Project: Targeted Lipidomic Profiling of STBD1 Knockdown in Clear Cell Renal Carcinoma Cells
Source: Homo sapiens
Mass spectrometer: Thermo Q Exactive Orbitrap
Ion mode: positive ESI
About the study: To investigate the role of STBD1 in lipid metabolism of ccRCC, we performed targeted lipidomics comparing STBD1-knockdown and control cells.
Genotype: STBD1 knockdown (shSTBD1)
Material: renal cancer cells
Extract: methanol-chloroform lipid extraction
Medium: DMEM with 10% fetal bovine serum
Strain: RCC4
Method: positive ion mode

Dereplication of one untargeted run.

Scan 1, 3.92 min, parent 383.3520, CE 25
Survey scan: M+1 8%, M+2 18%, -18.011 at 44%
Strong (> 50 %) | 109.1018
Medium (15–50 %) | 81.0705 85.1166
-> The ion is C24H47O3+. (p = 0.92).
Ranked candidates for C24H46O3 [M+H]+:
  0.12 CCCCCCCCCCCCCCCC(=O)OC(C)C1CCC(O)CC1 (in silico)
  0.07 4-(oxolan-2-yl)butan-2-yl hexadecanoate, CCCCCCCCCCCCCCCC(=O)OC(C)CCC1CCCO1
  0.81 none of these
Assigned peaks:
  81.0705 C6H9+
  109.1018 C8H13+

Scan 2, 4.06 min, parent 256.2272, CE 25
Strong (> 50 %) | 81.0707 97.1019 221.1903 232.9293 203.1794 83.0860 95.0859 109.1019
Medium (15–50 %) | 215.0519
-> The ion is C15H30NO2+. (p = 1.00).
Ranked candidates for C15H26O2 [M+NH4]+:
  0.18 [(E)-dodec-5-enyl] prop-2-enoate, C=CC(=O)OCCCCC=CCCCCCC
  0.82 none of these
Assigned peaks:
  81.0707 C6H9+
  83.0860 C6H11+
  95.0859 C7H11+
  97.1019 C7H13+
  109.1019 C8H13+
  203.1794 C15H23+ loss of 2 H2O + NH3
  221.1903 C15H25O+ loss of H2O + NH3

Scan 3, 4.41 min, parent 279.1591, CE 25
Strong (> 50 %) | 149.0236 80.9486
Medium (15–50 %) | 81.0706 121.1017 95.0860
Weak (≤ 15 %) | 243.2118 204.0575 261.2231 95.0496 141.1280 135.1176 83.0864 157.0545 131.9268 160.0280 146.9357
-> The ion is C16H23O4+. Likely class: Benzene and substituted derivatives. (p = 0.97).
Ranked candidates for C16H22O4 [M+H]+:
  0.10 Dibutyl phthalate, CCCCOC(=O)c1ccccc1C(=O)OCCCC
  0.04 Diisobutyl phthalate, CC(C)COC(=O)c1ccccc1C(=O)OCC(C)C
  0.04 Octyl hydrogen phthalate, CCCCCCCCOC(=O)c1ccccc1C(=O)O
  0.82 none of these
Assigned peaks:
  81.0706 C6H9+
  83.0864 C6H11+
  95.0496 C6H7O+
  95.0860 C7H11+
  121.1017 C9H13+
  135.1176 C10H15+
  141.1280 C9H17O+
  149.0236 C8H5O3+

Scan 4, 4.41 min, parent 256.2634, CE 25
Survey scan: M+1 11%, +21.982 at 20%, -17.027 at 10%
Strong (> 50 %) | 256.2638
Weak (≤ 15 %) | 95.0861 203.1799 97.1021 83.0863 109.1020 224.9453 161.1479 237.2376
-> The ion is C16H34NO+. (p = 0.98).
Assigned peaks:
  83.0863 C6H11+
  95.0861 C7H11+
  97.1021 C7H13+
  109.1020 C8H13+
  256.2638 precursor

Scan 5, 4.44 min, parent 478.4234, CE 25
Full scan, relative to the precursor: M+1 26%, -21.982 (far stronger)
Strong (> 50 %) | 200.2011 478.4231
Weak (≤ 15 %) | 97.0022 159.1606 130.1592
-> The ion is C28H57NNaO3+. This ion alone may not settle the call. (p = 0.93).
Assigned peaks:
  130.1592 C8H20N+
  200.2011 C12H26NO+
  478.4231 precursor

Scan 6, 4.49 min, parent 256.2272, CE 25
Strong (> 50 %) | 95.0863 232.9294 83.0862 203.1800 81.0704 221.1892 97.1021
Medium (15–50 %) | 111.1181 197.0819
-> The ion is C15H30NO2+. (p = 0.99).
Assigned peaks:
  81.0704 C6H9+
  83.0862 C6H11+
  95.0863 C7H11+
  97.1021 C7H13+
  111.1181 C8H15+
  203.1800 C15H23+ loss of 2 H2O + NH3

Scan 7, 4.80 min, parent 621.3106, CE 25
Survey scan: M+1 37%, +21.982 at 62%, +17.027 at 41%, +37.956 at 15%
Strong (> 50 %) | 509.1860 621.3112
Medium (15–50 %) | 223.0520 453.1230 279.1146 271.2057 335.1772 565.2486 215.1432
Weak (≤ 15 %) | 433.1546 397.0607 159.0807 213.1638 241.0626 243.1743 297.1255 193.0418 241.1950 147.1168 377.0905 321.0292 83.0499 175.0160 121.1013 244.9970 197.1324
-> C33H51O7P2+; most likely C33H50O7P2 as [M+H]+. No structure assigned. Likely class: Benzene and substituted derivatives. (p = 0.96).
Ranked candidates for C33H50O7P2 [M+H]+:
  0.30 CC(C)(C)c1ccc(OP2OCC3(CO2)COP(=O)(Oc2ccc(C(C)(C)C)cc2C(C)(C)C)OC3)c(C(C)(C)C)c1
  0.04 CC(C)(C)c1ccc(OP2(=O)OCC3(CO2)COP(=O)(c2ccc(C(C)(C)C)cc2C(C)(C)C)OC3)c(C(C)(C)C)c1 (in silico)
  0.66 none of these
Assigned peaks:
  159.0807 C11H11O+
  213.1638 C16H21+
  215.1432 C15H19O+
  223.0520 C11H12O3P+
  241.0626 C11H14O4P+
  297.1255 C15H22O4P+
  335.1772 C12H33O6P2+
  397.0607 C17H19O7P2+
  433.1546 C19H31O7P2+
  509.1860 C25H35O7P2+
  621.3112 precursor

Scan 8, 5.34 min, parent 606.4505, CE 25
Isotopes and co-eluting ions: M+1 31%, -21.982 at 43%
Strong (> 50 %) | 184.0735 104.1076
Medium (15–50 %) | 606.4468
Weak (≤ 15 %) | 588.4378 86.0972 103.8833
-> LPC 24:1, C32H64NO7P, [M+H]+; lysophosphatidylcholine by its class-specific fragments. The chain is known only by its carbons and double bonds.
Assigned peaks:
  86.0972 C5H12N+
  104.1076 C5H14NO+
  184.0735 C5H15NO4P+
  606.4468 precursor

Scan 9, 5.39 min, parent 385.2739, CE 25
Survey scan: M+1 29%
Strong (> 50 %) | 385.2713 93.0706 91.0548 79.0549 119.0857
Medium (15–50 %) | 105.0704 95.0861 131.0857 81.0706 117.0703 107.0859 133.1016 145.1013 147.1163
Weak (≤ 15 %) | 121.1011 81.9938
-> Ion C25H37O3+; neutral C25H36O3, RDBE 8; structure open.
Assigned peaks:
  79.0549 C6H7+
  81.0706 C6H9+
  91.0548 C7H7+
  93.0706 C7H9+
  95.0861 C7H11+
  105.0704 C8H9+
  107.0859 C8H11+
  117.0703 C9H9+
  119.0857 C9H11+
  121.1011 C9H13+
  131.0857 C10H11+
  133.1016 C10H13+
  145.1013 C11H13+
  385.2713 precursor

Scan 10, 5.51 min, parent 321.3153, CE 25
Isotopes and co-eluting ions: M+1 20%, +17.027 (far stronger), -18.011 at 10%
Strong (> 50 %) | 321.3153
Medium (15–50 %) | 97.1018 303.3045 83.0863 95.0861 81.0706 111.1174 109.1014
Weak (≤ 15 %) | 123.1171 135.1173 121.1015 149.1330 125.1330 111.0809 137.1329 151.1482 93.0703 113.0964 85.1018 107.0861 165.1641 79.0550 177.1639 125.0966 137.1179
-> The ion is C22H41O+. Likely class: Fatty Acyls. (p = 1.00).
Assigned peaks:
  79.0550 C6H7+
  81.0706 C6H9+
  83.0863 C6H11+
  85.1018 C6H13+
  93.0703 C7H9+
  95.0861 C7H11+
  97.1018 C7H13+
  107.0861 C8H11+
  109.1014 C8H13+
  111.0809 C7H11O+
  111.1174 C8H15+
  113.0964 C7H13O+
  121.1015 C9H13+
  123.1171 C9H15+
  125.0966 C8H13O+
  125.1330 C9H17+
  135.1173 C10H15+
  137.1329 C10H17+
  149.1330 C11H17+
  151.1482 C11H19+
  165.1641 C12H21+
  177.1639 C13H21+
  321.3153 precursor

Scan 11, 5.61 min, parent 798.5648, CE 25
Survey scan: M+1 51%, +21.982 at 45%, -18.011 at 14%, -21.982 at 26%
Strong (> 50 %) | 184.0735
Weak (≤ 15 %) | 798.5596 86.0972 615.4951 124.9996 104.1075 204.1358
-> Lipid PC 36:4;O (C44H80NO9P, [M+H]+); chains and positions are not fixed. (p = 0.98).
Assigned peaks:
  86.0972 C5H12N+
  184.0735 C5H15NO4P+
  798.5596 precursor

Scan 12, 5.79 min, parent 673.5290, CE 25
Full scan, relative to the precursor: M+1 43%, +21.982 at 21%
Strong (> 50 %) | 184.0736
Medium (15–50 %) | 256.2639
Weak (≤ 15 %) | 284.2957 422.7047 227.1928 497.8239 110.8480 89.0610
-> Level 3: SM 32:2;O2 | C37H73N2O6P | [M+H]+.
Assigned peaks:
  184.0736 C5H15NO4P+
  256.2639 C16H34NO+
  284.2957 C18H38NO+

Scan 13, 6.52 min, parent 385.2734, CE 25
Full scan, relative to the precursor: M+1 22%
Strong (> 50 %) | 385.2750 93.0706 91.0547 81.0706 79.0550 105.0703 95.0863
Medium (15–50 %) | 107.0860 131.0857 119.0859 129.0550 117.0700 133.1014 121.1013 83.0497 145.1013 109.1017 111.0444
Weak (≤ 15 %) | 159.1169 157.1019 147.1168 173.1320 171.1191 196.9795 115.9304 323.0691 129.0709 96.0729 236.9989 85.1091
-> The ion is C25H37O3+. May be an in-source fragment. (p = 1.00).
Assigned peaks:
  79.0550 C6H7+
  81.0706 C6H9+
  83.0497 C5H7O+
  91.0547 C7H7+
  93.0706 C7H9+
  95.0863 C7H11+
  105.0703 C8H9+
  107.0860 C8H11+
  109.1017 C8H13+
  111.0444 C6H7O2+
  117.0700 C9H9+
  119.0859 C9H11+
  121.1013 C9H13+
  129.0550 C6H9O3+
  129.0709 C10H9+
  131.0857 C10H11+
  133.1014 C10H13+
  145.1013 C11H13+
  147.1168 C11H15+
  157.1019 C12H13+
  159.1169 C12H15+
  385.2750 precursor

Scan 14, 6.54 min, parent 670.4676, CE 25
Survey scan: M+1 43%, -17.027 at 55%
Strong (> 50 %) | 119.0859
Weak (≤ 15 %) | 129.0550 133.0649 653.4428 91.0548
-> Ion formula probably C40H64NO7+. (p = 0.77).
Assigned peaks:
  119.0859 C9H11+

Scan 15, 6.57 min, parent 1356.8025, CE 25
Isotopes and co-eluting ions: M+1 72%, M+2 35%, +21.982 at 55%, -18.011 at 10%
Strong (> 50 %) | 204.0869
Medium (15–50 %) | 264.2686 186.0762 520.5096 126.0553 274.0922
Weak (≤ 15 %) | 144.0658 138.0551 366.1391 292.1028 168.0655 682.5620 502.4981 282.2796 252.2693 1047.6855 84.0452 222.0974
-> The ion is C65H118N3O26+. (p = 0.98).
Assigned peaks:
  126.0553 C6H8NO2+
  138.0551 C7H8NO2+
  144.0658 C6H10NO3+
  168.0655 C8H10NO3+
  186.0762 C8H12NO4+
  204.0869 C8H14NO5+
  502.4981 C29H64N3O3+

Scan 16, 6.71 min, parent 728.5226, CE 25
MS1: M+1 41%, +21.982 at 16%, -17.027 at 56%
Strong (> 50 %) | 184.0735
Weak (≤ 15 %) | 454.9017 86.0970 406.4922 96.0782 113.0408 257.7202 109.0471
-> Lipid: PC 32:3 (C40H74NO8P, [M+H]+). Only the total of carbons and double bonds is known.
Assigned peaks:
  184.0735 C5H15NO4P+

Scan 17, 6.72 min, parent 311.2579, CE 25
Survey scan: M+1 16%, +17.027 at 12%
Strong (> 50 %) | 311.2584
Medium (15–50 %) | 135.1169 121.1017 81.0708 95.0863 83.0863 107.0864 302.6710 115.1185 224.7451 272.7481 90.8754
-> The ion is C19H35O3+. (p = 1.00).
Assigned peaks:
  81.0708 C6H9+
  83.0863 C6H11+
  95.0863 C7H11+
  107.0864 C8H11+
  121.1017 C9H13+
  135.1169 C10H15+
  311.2584 precursor

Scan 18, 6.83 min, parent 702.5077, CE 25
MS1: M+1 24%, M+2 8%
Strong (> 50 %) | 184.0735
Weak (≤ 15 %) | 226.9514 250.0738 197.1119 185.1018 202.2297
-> Lipid: PC 30:2 (C38H72NO8P, [M+H]+). Only the total of carbons and double bonds is known.
Assigned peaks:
  184.0735 C5H15NO4P+
